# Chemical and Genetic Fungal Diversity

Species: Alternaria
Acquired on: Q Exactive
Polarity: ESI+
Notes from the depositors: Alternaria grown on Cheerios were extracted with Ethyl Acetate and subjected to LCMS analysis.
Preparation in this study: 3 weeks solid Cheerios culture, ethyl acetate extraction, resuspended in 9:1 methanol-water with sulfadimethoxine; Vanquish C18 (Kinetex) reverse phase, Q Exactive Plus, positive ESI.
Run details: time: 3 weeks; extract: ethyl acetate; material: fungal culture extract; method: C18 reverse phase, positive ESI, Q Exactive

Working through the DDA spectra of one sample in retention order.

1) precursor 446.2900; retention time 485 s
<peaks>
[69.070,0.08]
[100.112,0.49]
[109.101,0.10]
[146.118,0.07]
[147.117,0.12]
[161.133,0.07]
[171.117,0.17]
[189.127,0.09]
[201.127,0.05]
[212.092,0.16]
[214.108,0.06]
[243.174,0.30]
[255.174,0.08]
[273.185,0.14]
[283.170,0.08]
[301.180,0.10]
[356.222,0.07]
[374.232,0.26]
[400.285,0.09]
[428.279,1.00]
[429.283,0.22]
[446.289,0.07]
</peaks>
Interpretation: Composition C26H40NO5+; not identified further.
Peak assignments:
69.070 C5H9+
100.112 C6H14N+
109.101 C8H13+
146.118 C7H16NO2+
147.117 C11H15+
161.133 C12H17+
171.117 C13H15+
189.127 C13H17O+
201.127 C14H17O+
212.092 C10H14NO4+
214.108 C10H16NO4+
243.174 C17H23O+
255.174 C18H23O+
273.185 C18H25O2+
283.170 C19H23O2+
301.180 C19H25O3+
356.222 C22H30NO3+ (loss of C4H10O2)
374.232 C22H32NO4+ (loss of C4H8O)
400.285 C25H38NO3+ (loss of CH2O2)
428.279 C26H38NO4+ (loss of H2O)
446.289 C26H40NO5+ precursor

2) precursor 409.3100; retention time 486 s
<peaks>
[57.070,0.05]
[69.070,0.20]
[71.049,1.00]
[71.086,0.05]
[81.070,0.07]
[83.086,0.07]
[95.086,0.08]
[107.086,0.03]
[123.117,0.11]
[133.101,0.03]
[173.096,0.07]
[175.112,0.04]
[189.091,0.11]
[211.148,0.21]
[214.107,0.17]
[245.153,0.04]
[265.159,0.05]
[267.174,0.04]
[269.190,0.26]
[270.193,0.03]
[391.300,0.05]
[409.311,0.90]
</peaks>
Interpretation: Composition C28H41O2+; not identified further. Likely class: Steroids and steroid derivatives.
Peak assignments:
57.070 C4H9+
69.070 C5H9+
71.049 C4H7O+
71.086 C5H11+
81.070 C6H9+
83.086 C6H11+
95.086 C7H11+
123.117 C9H15+
173.096 C12H13O+
175.112 C12H15O+
189.091 C12H13O2+
211.148 C16H19+
265.159 C19H21O+
267.174 C19H23O+
269.190 C19H25O+
391.300 C28H39O+ (loss of H2O)
409.311 C28H41O2+ precursor

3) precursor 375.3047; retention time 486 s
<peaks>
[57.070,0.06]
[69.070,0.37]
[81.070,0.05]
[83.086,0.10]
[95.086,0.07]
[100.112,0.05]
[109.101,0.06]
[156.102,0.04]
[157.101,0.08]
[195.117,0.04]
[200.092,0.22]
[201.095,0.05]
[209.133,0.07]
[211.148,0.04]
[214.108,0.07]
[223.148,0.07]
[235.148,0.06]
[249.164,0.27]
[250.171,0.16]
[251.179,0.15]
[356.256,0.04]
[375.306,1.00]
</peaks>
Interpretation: Composition C28H39+; not identified further.
Peak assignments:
57.070 C4H9+
69.070 C5H9+
81.070 C6H9+
83.086 C6H11+
95.086 C7H11+
109.101 C8H13+
157.101 C12H13+
195.117 C15H15+
209.133 C16H17+
211.148 C16H19+
223.148 C17H19+
235.148 C18H19+
249.164 C19H21+
250.171 C19H22+•
251.179 C19H23+
375.306 C28H39+ precursor

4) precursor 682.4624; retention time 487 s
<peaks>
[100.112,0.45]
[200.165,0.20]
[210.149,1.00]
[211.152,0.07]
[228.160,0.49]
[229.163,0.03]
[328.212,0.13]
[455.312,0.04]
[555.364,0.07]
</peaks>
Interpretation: [M+H]+, C36H63N3O9, CCC(C)C1C(=O)OC(C(C)C)C(=O)N(C)C(C(C)CC)C(=O)OC(C(C)C)C(=O)N(C)C(C(C)CC)C(=O)OC(C(C)C)C(=O)N1C, Enniatin A [level 2] Stereochemistry is not determined. Class: Peptidomimetics.
Peak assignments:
100.112 C6H14N+
200.165 C11H22NO2+
210.149 C12H20NO2+
228.160 C12H22NO3+
328.212 C17H30NO5+
455.312 C24H43N2O6+
555.364 C29H51N2O8+

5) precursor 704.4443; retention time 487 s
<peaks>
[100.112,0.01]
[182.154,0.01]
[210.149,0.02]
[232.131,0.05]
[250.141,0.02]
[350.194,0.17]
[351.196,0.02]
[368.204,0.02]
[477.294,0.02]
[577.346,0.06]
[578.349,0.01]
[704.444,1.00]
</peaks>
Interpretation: Putatively Enniatin A (C36H63N3O9, [M+Na]+): CCC(C)C1C(=O)OC(C(C)C)C(=O)N(C)C(C(C)CC)C(=O)OC(C(C)C)C(=O)N(C)C(C(C)CC)C(=O)OC(C(C)C)C(=O)N1C No standard was run, so an isomer is possible. Belongs to Peptidomimetics.
Peak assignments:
100.112 C6H14N+
182.154 C11H20NO+
210.149 C12H20NO2+
232.131 C12H19NNaO2+
250.141 C12H21NNaO3+
577.346 C29H50N2NaO8+
704.444 C36H63N3NaO9+ precursor

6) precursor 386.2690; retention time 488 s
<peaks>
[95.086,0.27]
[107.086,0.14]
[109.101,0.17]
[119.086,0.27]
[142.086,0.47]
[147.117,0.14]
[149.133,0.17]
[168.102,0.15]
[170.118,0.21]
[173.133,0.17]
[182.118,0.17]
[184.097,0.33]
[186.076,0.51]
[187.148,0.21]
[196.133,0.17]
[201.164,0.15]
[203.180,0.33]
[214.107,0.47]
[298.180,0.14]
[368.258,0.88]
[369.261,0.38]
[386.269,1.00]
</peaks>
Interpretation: Ion C24H36NO3+, likely [M+H]+ of C24H35NO3; structure open. Likely class: Prenol lipids.
Peak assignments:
95.086 C7H11+
107.086 C8H11+
109.101 C8H13+
119.086 C9H11+
142.086 C7H12NO2+
147.117 C11H15+
149.133 C11H17+
168.102 C9H14NO2+
170.118 C9H16NO2+
173.133 C13H17+
182.118 C10H16NO2+
184.097 C9H14NO3+
187.148 C14H19+
196.133 C11H18NO2+
201.164 C15H21+
203.180 C15H23+
298.180 C19H24NO2+ (loss of C5H12O)
368.258 C24H34NO2+ (loss of H2O)
386.269 C24H36NO3+ precursor

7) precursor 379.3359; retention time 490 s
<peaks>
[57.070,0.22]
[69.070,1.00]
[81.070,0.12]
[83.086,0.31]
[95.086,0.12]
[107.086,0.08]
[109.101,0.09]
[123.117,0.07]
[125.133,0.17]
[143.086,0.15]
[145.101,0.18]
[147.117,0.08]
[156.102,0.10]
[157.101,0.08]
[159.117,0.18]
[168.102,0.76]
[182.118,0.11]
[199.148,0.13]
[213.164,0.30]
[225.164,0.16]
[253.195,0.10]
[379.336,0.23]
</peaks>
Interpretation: Composition C28H43+; not identified further. Likely class: Steroids and steroid derivatives.
Structure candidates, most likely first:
Ergosterol, CC(C)C(C)C=CC(C)C1CCC2C3=CC=C4CC(O)CCC4(C)C3CCC21C as [M+H-H2O]+: 26%
CC(C)C(C)C=CC(C)C1CCC2C3C(O)C=C4CC(O)CCC4(C)C3CCC12C as [M+H-2H2O]+: 8%
CC1=C(C=CC2=CCCC3(C)C2CCC3C(C)C=CC(C)C(C)C)CC(O)CC1 as [M+H-H2O]+: 4%
ergosta-7,22-diene-3beta,6beta-diol, CC(C)C(C)C=CC(C)C1CCC2C3=CC(O)C4CC(O)CCC4(C)C3CCC21C as [M+H-2H2O]+: 3%
other: 59%
Peak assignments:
57.070 C4H9+
69.070 C5H9+
81.070 C6H9+
83.086 C6H11+
95.086 C7H11+
107.086 C8H11+
109.101 C8H13+
123.117 C9H15+
125.133 C9H17+
143.086 C11H11+
145.101 C11H13+
147.117 C11H15+
157.101 C12H13+
159.117 C12H15+
199.148 C15H19+
213.164 C16H21+
225.164 C17H21+
253.195 C19H25+
379.336 C28H43+ precursor

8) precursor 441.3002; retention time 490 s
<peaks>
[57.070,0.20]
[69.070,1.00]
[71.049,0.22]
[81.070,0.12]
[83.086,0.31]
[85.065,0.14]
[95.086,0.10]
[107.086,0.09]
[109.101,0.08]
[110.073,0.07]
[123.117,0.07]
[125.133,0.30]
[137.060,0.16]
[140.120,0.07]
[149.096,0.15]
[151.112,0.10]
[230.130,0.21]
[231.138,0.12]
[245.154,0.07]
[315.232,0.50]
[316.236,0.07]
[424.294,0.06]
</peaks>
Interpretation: Composition C28H41O4+; not identified further.
Peak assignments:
57.070 C4H9+
69.070 C5H9+
71.049 C4H7O+
81.070 C6H9+
83.086 C6H11+
85.065 C5H9O+
95.086 C7H11+
107.086 C8H11+
109.101 C8H13+
123.117 C9H15+
125.133 C9H17+
137.060 C8H9O2+
149.096 C10H13O+
151.112 C10H15O+
230.130 C15H18O2+•
231.138 C15H19O2+
245.154 C16H21O2+
315.232 C21H31O2+
